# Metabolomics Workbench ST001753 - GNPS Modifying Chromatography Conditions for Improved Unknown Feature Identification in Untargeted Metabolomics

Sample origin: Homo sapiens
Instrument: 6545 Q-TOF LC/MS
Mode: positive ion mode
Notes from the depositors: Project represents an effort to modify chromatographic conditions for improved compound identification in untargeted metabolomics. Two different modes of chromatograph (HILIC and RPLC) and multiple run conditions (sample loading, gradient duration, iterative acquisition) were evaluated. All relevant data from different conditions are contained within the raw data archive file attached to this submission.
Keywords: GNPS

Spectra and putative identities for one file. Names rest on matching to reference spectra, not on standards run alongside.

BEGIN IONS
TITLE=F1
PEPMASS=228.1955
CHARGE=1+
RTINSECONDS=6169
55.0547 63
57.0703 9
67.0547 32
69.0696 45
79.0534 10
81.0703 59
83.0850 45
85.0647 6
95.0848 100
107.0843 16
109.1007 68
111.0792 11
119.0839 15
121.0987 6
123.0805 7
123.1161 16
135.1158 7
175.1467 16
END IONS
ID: The ion is C13H26NO2+.
Fragment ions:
135.1158 C10H15+ (loss of C3H11NO2)
123.1161 C9H15+ (loss of C4H11NO2)
123.0805 C8H11O+ (loss of C5H15NO)
109.1007 C8H13+ (loss of C5H13NO2)
107.0843 C8H11+ (loss of C5H15NO2)
95.0848 C7H11+ (loss of C6H15NO2)
85.0647 C5H9O+ (loss of C8H17NO)
83.0850 C6H11+ (loss of C7H15NO2)
81.0703 C6H9+ (loss of C7H17NO2)
79.0534 C6H7+ (loss of C7H19NO2)
69.0696 C5H9+ (loss of C8H17NO2)
67.0547 C5H7+ (loss of C8H19NO2)
57.0703 C4H9+ (loss of C9H17NO2)
55.0547 C4H7+ (loss of C9H19NO2)

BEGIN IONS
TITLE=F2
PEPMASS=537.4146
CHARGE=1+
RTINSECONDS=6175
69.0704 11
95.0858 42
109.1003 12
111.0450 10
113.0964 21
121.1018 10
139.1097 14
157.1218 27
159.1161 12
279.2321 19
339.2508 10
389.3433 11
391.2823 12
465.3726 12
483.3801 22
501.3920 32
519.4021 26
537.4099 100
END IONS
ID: Unassigned.

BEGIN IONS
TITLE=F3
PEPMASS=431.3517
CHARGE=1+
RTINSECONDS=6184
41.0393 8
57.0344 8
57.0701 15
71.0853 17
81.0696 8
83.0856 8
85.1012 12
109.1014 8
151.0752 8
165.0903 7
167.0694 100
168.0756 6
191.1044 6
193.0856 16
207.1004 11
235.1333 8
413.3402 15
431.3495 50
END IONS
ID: The ion is C28H47O3+.
Fragment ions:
431.3495 C28H47O3+ precursor
413.3402 C28H45O2+ (loss of H2O)
235.1333 C14H19O3+ (loss of C14H28)
207.1004 C12H15O3+
193.0856 C11H13O3+
167.0694 C9H11O3+
165.0903 C10H13O2+
151.0752 C9H11O2+
109.1014 C8H13+
85.1012 C6H13+
83.0856 C6H11+
81.0696 C6H9+
71.0853 C5H11+
57.0701 C4H9+
41.0393 C3H5+

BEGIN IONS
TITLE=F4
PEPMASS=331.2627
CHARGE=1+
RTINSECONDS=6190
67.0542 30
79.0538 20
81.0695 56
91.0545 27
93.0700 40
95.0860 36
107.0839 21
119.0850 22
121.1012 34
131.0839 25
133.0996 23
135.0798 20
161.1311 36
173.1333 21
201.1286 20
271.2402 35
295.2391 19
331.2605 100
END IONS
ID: The ion is C22H35O2+.
Fragment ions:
331.2605 C22H35O2+ precursor
271.2402 C20H31+ (loss of C2H4O2)
161.1311 C12H17+ (loss of C10H18O2)
135.0798 C9H11O+ (loss of C13H24O)
121.1012 C9H13+
119.0850 C9H11+
95.0860 C7H11+
93.0700 C7H9+
91.0545 C7H7+
81.0695 C6H9+
79.0538 C6H7+
67.0542 C5H7+

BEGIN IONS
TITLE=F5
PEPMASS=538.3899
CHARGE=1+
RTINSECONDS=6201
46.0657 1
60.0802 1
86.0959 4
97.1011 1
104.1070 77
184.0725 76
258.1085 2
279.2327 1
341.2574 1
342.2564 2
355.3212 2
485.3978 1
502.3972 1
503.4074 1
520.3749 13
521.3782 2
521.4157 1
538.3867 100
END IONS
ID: Level 3: LPC 19:0 | C27H56NO7P | [M+H]+.
Fragment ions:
538.3867 C27H57NO7P+ precursor
520.3749 C27H55NO6P+ (loss of H2O)
184.0725 C5H15NO4P+
104.1070 C5H14NO+
86.0959 C5H12N+

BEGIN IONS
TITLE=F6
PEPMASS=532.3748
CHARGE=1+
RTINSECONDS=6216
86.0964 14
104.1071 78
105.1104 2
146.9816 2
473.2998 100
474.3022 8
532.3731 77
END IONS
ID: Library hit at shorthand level: LPC O-18:0 | C26H56NO6P | [M+Na]+. The spectrum gives chain length, not branching or attachment site. (ether lysophosphatidylcholine).
Fragment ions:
532.3731 C26H56NNaO6P+ precursor
473.2998 C23H47NaO6P+ (loss of C3H9N)
146.9816 C2H5NaO4P+
104.1071 C5H14NO+
86.0964 C5H12N+

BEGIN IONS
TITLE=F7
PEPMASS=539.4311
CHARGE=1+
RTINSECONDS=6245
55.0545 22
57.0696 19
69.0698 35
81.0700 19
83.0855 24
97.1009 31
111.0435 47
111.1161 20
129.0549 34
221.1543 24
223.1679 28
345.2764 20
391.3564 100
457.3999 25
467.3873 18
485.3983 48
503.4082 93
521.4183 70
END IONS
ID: C32H59O6+; most likely C32H58O6 as [M+H]+. No structure assigned.
Fragment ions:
521.4183 C32H57O5+ (loss of H2O)
503.4082 C32H55O4+ (loss of 2 H2O)
485.3983 C32H53O3+ (loss of 3 H2O)
467.3873 C32H51O2+ (loss of H8O4)
391.3564 C26H47O2+ (loss of C6H12O4)
223.1679 C14H23O2+
129.0549 C6H9O3+
111.1161 C8H15+
111.0435 C6H7O2+
97.1009 C7H13+
83.0855 C6H11+
81.0700 C6H9+
69.0698 C5H9+
57.0696 C4H9+
55.0545 C4H7+

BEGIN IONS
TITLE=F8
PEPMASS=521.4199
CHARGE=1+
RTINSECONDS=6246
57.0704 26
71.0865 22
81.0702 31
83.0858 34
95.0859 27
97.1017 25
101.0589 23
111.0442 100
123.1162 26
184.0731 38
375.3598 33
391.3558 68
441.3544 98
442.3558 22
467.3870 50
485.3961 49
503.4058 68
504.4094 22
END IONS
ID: Formula only (level 4): ion C32H57O5+; adduct uncertain. May be an in-source fragment of F7.
Fragment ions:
503.4058 C32H55O4+ (loss of H2O)
485.3961 C32H53O3+ (loss of 2 H2O)
467.3870 C32H51O2+ (loss of 3 H2O)
441.3544 C26H49O5+ (loss of C6H8)
391.3558 C26H47O2+ (loss of C6H10O3)
375.3598 C26H47O+ (loss of C6H10O4)
184.0731 C9H12O4+•
123.1162 C9H15+
111.0442 C6H7O2+
101.0589 C5H9O2+
97.1017 C7H13+
95.0859 C7H11+
83.0858 C6H11+
81.0702 C6H9+
57.0704 C4H9+

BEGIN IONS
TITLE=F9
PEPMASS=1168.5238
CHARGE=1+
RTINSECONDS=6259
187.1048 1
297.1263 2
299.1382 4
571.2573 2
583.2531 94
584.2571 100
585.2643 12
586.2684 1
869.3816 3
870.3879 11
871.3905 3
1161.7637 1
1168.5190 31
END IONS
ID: Not annotated.

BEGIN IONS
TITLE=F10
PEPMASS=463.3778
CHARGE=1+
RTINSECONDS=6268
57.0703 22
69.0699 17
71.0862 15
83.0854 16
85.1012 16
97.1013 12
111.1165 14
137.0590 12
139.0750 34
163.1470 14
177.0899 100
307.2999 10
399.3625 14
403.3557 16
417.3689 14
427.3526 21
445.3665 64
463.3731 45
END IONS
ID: The ion is C29H51O4+.
Fragment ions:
463.3731 C29H51O4+ precursor
445.3665 C29H49O3+ (loss of H2O)
403.3557 C27H47O2+ (loss of C2H4O2)
399.3625 C28H47O+ (loss of CH2O2 + H2O)
307.2999 C21H39O+ (loss of C8H12O3)
177.0899 C11H13O2+
163.1470 C12H19+
139.0750 C8H11O2+
137.0590 C8H9O2+
111.1165 C8H15+
97.1013 C7H13+
85.1012 C6H13+
83.0854 C6H11+
71.0862 C5H11+
69.0699 C5H9+
57.0703 C4H9+

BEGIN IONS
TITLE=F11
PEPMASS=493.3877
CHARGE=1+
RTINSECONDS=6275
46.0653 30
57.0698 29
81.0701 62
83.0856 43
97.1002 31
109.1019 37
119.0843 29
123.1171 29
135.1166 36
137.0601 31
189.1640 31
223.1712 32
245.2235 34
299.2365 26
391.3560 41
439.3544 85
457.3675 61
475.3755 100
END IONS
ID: Best ion formula, uncertain: C30H53O5+.
Fragment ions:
475.3755 C30H51O4+ (loss of H2O)
457.3675 C30H49O3+ (loss of 2 H2O)
439.3544 C30H47O2+ (loss of 3 H2O)
391.3560 C26H47O2+ (loss of C4H6O3)
189.1640 C14H21+
137.0601 C8H9O2+
135.1166 C10H15+
123.1171 C9H15+
119.0843 C9H11+
109.1019 C8H13+
97.1002 C7H13+
83.0856 C6H11+
81.0701 C6H9+
57.0698 C4H9+

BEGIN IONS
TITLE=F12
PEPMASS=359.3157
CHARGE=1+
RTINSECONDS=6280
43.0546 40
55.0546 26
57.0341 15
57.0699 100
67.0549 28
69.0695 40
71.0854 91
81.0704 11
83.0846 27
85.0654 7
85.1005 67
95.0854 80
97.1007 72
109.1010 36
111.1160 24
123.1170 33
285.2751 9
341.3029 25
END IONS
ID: Lipid MG 18:0 (C21H42O4, [M+H]+), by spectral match.
Fragment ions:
341.3029 C21H41O3+ (loss of H2O)
123.1170 C9H15+
111.1160 C8H15+
109.1010 C8H13+
97.1007 C7H13+
95.0854 C7H11+
85.1005 C6H13+
85.0654 C5H9O+
83.0846 C6H11+
81.0704 C6H9+
71.0854 C5H11+
69.0695 C5H9+
67.0549 C5H7+
57.0699 C4H9+
57.0341 C3H5O+
55.0546 C4H7+

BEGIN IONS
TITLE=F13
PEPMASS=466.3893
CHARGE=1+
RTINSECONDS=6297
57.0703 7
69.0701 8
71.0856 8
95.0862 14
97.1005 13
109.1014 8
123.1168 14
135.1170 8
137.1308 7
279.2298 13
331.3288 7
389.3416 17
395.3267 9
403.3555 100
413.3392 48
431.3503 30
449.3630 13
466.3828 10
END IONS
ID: The ion is C28H52NO4+.
Fragment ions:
466.3828 C28H52NO4+ precursor
449.3630 C28H49O4+ (loss of NH3)
431.3503 C28H47O3+ (loss of H2O + NH3)
413.3392 C28H45O2+ (loss of 2 H2O + NH3)
403.3555 C27H47O2+ (loss of CH5NO2)
389.3416 C26H45O2+ (loss of C2H7NO2)
279.2298 C18H31O2+ (loss of C10H21NO2)
135.1170 C10H15+
123.1168 C9H15+
109.1014 C8H13+
97.1005 C7H13+
95.0862 C7H11+
71.0856 C5H11+
69.0701 C5H9+
57.0703 C4H9+

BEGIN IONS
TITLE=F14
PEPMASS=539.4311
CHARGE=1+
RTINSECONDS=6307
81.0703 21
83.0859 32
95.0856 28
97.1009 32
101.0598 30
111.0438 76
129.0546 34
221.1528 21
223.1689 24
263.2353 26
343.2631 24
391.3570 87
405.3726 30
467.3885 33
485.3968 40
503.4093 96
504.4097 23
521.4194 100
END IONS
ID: Best ion formula, uncertain: C32H59O6+.
Fragment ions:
521.4194 C32H57O5+ (loss of H2O)
503.4093 C32H55O4+ (loss of 2 H2O)
485.3968 C32H53O3+ (loss of 3 H2O)
467.3885 C32H51O2+ (loss of H8O4)
405.3726 C27H49O2+ (loss of C5H10O4)
391.3570 C26H47O2+ (loss of C6H12O4)
263.2353 C18H31O+
223.1689 C14H23O2+
221.1528 C14H21O2+
129.0546 C6H9O3+
111.0438 C6H7O2+
101.0598 C5H9O2+
97.1009 C7H13+
95.0856 C7H11+
83.0859 C6H11+
81.0703 C6H9+

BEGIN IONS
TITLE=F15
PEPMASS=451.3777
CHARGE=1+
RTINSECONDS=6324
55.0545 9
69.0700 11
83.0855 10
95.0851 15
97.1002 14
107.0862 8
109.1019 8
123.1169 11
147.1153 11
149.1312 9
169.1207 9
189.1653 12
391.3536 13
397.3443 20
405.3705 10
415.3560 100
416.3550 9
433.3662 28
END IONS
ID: The ion is C28H51O4+.
Fragment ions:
433.3662 C28H49O3+ (loss of H2O)
415.3560 C28H47O2+ (loss of 2 H2O)
405.3705 C27H49O2+ (loss of CH2O2)
397.3443 C28H45O+ (loss of 3 H2O)
149.1312 C11H17+
123.1169 C9H15+
109.1019 C8H13+
107.0862 C8H11+
97.1002 C7H13+
95.0851 C7H11+
83.0855 C6H11+
69.0700 C5H9+
55.0545 C4H7+

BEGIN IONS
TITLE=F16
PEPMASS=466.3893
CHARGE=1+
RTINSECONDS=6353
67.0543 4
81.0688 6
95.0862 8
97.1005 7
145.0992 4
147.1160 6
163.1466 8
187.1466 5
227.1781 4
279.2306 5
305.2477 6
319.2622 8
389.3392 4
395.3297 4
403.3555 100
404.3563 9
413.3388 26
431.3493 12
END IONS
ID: C28H52NO4+; most likely C28H48O4 as [M+NH4]+. No structure assigned.
Fragment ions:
431.3493 C28H47O3+ (loss of H2O + NH3)
413.3388 C28H45O2+ (loss of 2 H2O + NH3)
403.3555 C27H47O2+ (loss of CH5NO2)
319.2622 C21H35O2+ (loss of C7H17NO2)
305.2477 C20H33O2+ (loss of C8H19NO2)
279.2306 C18H31O2+ (loss of C10H21NO2)
227.1781 C17H23+
147.1160 C11H15+
97.1005 C7H13+
95.0862 C7H11+
81.0688 C6H9+
67.0543 C5H7+

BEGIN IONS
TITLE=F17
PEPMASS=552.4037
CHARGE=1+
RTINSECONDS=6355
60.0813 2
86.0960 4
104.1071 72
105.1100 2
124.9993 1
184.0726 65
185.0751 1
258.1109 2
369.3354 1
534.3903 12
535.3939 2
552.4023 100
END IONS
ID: Level 3: LPC 20:0 | C28H58NO7P | [M+H]+.
Fragment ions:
552.4023 C28H59NO7P+ precursor
534.3903 C28H57NO6P+ (loss of H2O)
184.0726 C5H15NO4P+
104.1071 C5H14NO+
86.0960 C5H12N+

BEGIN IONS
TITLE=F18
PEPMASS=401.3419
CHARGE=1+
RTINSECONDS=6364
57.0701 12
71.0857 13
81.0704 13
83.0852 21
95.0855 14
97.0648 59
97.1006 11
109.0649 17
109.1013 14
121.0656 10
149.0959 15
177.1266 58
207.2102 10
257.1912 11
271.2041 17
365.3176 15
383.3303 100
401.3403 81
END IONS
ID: Tentative: 7-alpha-hydroxy-4-cholesten-3-one (C27H44O2, [M+H]+), CC(C)CCCC(C)C1CCC2C3C(O)CC4=CC(=O)CCC4(C)C3CCC12C, or a close isomer. The spectrum does not separate it from 7alpha-Hydroxy-4-cholesten-3-one (CC(C)CCCC(C)C1CCC2C3C(O)C=C4CC(=O)CCC4(C)C3CCC12C). (Lipids and lipid-like molecules / Steroids and steroid derivatives).
Fragment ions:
401.3403 C27H45O2+ precursor
383.3303 C27H43O+ (loss of H2O)
271.2041 C19H27O+ (loss of C8H18O)
207.2102 C15H27+ (loss of C12H18O2)
177.1266 C12H17O+
149.0959 C10H13O+
109.1013 C8H13+
97.0648 C6H9O+
95.0855 C7H11+
83.0852 C6H11+
81.0704 C6H9+
71.0857 C5H11+

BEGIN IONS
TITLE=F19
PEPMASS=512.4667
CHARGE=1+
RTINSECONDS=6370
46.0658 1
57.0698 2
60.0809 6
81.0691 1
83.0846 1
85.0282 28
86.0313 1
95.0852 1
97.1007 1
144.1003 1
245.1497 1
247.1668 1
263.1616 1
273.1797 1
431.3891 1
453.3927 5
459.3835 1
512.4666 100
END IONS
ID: Level 3: CAR 24:0 | C31H61NO4 | [M+H]+.
Fragment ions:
512.4666 C31H62NO4+ precursor
453.3927 C28H53O4+ (loss of C3H9N)
97.1007 C7H13+
85.0282 C4H5O2+
60.0809 C3H10N+
57.0698 C4H9+
46.0658 C2H8N+

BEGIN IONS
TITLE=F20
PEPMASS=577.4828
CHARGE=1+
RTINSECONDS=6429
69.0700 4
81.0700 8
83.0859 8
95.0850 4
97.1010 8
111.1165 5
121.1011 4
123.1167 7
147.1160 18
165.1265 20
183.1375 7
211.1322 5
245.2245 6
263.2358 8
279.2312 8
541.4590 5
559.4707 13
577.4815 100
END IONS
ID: Best ion formula, uncertain: C36H65O5+.
Fragment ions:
577.4815 C36H65O5+ precursor
559.4707 C36H63O4+ (loss of H2O)
541.4590 C36H61O3+ (loss of 2 H2O)
279.2312 C18H31O2+
263.2358 C18H31O+
211.1322 C12H19O3+
183.1375 C11H19O2+
165.1265 C11H17O+
147.1160 C11H15+
123.1167 C9H15+
121.1011 C9H13+
111.1165 C8H15+
97.1010 C7H13+
95.0850 C7H11+
83.0859 C6H11+
81.0700 C6H9+
69.0700 C5H9+

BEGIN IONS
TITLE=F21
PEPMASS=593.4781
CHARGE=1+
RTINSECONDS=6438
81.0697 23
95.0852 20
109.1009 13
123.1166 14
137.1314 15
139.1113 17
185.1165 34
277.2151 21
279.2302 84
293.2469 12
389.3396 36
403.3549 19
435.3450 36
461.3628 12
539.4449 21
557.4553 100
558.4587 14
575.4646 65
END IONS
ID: Best ion formula, uncertain: C36H65O6+.
Fragment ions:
575.4646 C36H63O5+ (loss of H2O)
557.4553 C36H61O4+ (loss of 2 H2O)
539.4449 C36H59O3+ (loss of 3 H2O)
461.3628 C29H49O4+ (loss of C7H16O2)
435.3450 C27H47O4+ (loss of C9H18O2)
403.3549 C27H47O2+ (loss of C9H18O4)
389.3396 C26H45O2+
293.2469 C19H33O2+
279.2302 C18H31O2+
277.2151 C18H29O2+
185.1165 C10H17O3+
139.1113 C9H15O+
137.1314 C10H17+
123.1166 C9H15+
109.1009 C8H13+
95.0852 C7H11+
81.0697 C6H9+

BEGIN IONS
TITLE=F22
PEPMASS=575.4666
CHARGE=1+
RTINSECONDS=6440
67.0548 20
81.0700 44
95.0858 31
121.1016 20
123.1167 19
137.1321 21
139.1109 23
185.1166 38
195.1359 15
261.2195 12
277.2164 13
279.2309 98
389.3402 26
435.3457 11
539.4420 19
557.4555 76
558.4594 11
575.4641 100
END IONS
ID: Best ion formula, uncertain: C36H63O5+. Another ion of the same compound would help confirm this. May be an in-source fragment of F21.
Fragment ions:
575.4641 C36H63O5+ precursor
557.4555 C36H61O4+ (loss of H2O)
539.4420 C36H59O3+ (loss of 2 H2O)
435.3457 C27H47O4+ (loss of C9H16O)
389.3402 C26H45O2+ (loss of C10H18O3)
279.2309 C18H31O2+
277.2164 C18H29O2+
261.2195 C18H29O+
185.1166 C10H17O3+
139.1109 C9H15O+
137.1321 C10H17+
123.1167 C9H15+
121.1016 C9H13+
95.0858 C7H11+
81.0700 C6H9+
67.0548 C5H7+

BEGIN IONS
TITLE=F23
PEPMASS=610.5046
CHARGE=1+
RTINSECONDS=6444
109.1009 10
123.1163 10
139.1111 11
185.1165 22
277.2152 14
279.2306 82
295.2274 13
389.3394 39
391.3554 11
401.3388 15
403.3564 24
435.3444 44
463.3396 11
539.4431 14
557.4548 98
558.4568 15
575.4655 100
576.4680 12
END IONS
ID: C36H68NO6+; most likely C36H64O6 as [M+NH4]+. No structure assigned.
Fragment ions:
575.4655 C36H63O5+ (loss of H2O + NH3)
557.4548 C36H61O4+ (loss of 2 H2O + NH3)
539.4431 C36H59O3+ (loss of H9NO3)
435.3444 C27H47O4+ (loss of C9H21NO2)
403.3564 C27H47O2+
391.3554 C26H47O2+
389.3394 C26H45O2+
295.2274 C18H31O3+
279.2306 C18H31O2+
277.2152 C18H29O2+
185.1165 C10H17O3+
139.1111 C9H15O+
123.1163 C9H15+
109.1009 C8H13+

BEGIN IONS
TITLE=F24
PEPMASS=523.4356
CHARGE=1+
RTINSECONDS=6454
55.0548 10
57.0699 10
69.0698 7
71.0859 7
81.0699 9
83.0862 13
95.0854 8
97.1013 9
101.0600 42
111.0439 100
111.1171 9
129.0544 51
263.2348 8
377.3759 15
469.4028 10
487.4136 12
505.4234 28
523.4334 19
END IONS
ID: Best ion formula, uncertain: C32H59O5+.
Fragment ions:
523.4334 C32H59O5+ precursor
505.4234 C32H57O4+ (loss of H2O)
487.4136 C32H55O3+ (loss of 2 H2O)
469.4028 C32H53O2+ (loss of 3 H2O)
377.3759 C26H49O+ (loss of C6H10O4)
129.0544 C6H9O3+
111.1171 C8H15+
111.0439 C6H7O2+
101.0600 C5H9O2+
97.1013 C7H13+
95.0854 C7H11+
83.0862 C6H11+
81.0699 C6H9+
71.0859 C5H11+
69.0698 C5H9+
57.0699 C4H9+
55.0548 C4H7+

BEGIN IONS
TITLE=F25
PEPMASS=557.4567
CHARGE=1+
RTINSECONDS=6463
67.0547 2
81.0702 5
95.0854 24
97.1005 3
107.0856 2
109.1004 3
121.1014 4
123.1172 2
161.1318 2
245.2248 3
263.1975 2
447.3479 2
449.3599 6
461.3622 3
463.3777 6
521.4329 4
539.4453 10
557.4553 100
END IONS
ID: Best ion formula, uncertain: C36H61O4+.
Fragment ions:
557.4553 C36H61O4+ precursor
539.4453 C36H59O3+ (loss of H2O)
521.4329 C36H57O2+ (loss of 2 H2O)
463.3777 C29H51O4+ (loss of C7H10)
461.3622 C29H49O4+ (loss of C7H12)
449.3599 C28H49O4+ (loss of C8H12)
447.3479 C28H47O4+ (loss of C8H14)
245.2248 C18H29+
161.1318 C12H17+
123.1172 C9H15+
121.1014 C9H13+
109.1004 C8H13+
107.0856 C8H11+
97.1005 C7H13+
95.0854 C7H11+
81.0702 C6H9+
67.0547 C5H7+

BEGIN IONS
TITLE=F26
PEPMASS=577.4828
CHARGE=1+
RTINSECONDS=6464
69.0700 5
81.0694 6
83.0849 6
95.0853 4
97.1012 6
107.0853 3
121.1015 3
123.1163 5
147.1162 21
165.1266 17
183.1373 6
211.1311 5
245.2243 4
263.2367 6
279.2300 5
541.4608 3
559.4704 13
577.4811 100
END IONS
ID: Best ion formula, uncertain: C36H65O5+.
Fragment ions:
577.4811 C36H65O5+ precursor
559.4704 C36H63O4+ (loss of H2O)
541.4608 C36H61O3+ (loss of 2 H2O)
279.2300 C18H31O2+
263.2367 C18H31O+
183.1373 C11H19O2+
165.1266 C11H17O+
147.1162 C11H15+
123.1163 C9H15+
121.1015 C9H13+
107.0853 C8H11+
97.1012 C7H13+
95.0853 C7H11+
83.0849 C6H11+
81.0694 C6H9+
69.0700 C5H9+

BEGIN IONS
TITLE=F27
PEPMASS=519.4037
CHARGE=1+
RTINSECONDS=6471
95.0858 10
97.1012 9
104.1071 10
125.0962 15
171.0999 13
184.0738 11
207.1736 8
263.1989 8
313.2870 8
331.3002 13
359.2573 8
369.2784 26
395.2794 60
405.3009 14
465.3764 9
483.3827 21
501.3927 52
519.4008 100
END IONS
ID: The ion is C32H55O5+.
Fragment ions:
519.4008 C32H55O5+ precursor
501.3927 C32H53O4+ (loss of H2O)
483.3827 C32H51O3+ (loss of 2 H2O)
405.3009 C25H41O4+ (loss of C7H14O)
395.2794 C23H39O5+ (loss of C9H16)
359.2573 C23H35O3+ (loss of C9H20O2)
331.3002 C23H39O+ (loss of C9H16O4)
313.2870 C23H37+
263.1989 C17H27O2+
207.1736 C14H23O+
125.0962 C8H13O+
97.1012 C7H13+
95.0858 C7H11+

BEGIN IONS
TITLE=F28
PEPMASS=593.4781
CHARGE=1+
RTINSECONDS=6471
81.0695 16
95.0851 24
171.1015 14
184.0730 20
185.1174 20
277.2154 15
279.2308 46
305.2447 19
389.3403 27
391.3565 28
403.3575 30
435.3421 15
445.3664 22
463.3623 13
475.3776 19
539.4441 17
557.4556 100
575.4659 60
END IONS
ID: The ion is C36H65O6+.
Fragment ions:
575.4659 C36H63O5+ (loss of H2O)
557.4556 C36H61O4+ (loss of 2 H2O)
539.4441 C36H59O3+ (loss of 3 H2O)
475.3776 C30H51O4+ (loss of C6H14O2)
445.3664 C29H49O3+ (loss of C7H16O3)
403.3575 C27H47O2+ (loss of C9H18O4)
391.3565 C26H47O2+
389.3403 C26H45O2+
279.2308 C18H31O2+
277.2154 C18H29O2+
185.1174 C10H17O3+
184.0730 C9H12O4+•
171.1015 C9H15O3+
95.0851 C7H11+
81.0695 C6H9+

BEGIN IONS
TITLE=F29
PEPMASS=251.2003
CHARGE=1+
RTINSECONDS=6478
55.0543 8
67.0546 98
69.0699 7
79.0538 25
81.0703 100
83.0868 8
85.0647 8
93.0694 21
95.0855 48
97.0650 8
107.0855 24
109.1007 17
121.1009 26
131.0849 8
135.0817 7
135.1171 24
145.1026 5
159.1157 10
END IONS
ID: The ion is C16H27O2+. Likely class: Fatty Acyls.
Fragment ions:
135.1171 C10H15+ (loss of C6H12O2)
131.0849 C10H11+ (loss of C6H16O2)
121.1009 C9H13+ (loss of C7H14O2)
109.1007 C8H13+ (loss of C8H14O2)
107.0855 C8H11+ (loss of C8H16O2)
97.0650 C6H9O+ (loss of C10H18O)
95.0855 C7H11+ (loss of C9H16O2)
93.0694 C7H9+ (loss of C9H18O2)
85.0647 C5H9O+ (loss of C11H18O)
81.0703 C6H9+ (loss of C10H18O2)
79.0538 C6H7+ (loss of C10H20O2)
69.0699 C5H9+ (loss of C11H18O2)
67.0546 C5H7+ (loss of C11H20O2)
55.0543 C4H7+ (loss of C12H20O2)
